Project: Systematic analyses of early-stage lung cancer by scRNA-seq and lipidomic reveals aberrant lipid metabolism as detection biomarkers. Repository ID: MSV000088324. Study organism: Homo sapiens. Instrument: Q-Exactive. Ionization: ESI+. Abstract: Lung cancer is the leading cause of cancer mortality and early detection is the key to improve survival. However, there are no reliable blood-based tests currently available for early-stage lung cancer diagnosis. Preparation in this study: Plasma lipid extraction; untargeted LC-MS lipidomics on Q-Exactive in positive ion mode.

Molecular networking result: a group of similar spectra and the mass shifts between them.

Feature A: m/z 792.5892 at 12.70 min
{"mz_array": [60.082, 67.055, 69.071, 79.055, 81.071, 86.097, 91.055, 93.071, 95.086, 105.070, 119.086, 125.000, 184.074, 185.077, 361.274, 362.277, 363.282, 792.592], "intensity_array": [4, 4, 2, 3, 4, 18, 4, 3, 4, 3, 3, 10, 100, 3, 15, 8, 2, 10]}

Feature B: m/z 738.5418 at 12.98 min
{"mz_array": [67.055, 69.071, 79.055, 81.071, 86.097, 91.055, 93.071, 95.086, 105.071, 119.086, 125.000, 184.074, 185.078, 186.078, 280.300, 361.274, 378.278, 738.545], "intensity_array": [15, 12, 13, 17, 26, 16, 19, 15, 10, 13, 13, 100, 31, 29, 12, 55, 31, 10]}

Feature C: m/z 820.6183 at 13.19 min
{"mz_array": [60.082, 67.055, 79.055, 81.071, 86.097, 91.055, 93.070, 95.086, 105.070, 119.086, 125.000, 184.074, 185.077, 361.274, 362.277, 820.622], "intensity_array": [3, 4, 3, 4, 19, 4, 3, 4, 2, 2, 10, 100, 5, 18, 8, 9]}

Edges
A to C: +28.029, +C2H4
B to A: +54.047, +C4H6

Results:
A: Lipid: PC O-38:6 (C46H82NO7P, [M+H]+). Sum composition; the individual chains are not resolved.
C: Level 3: PC O-40:6 | C48H86NO7P | [M+H]+.
B: Lipid: PC O-34:5 (C42H76NO7P, [M+H]+).
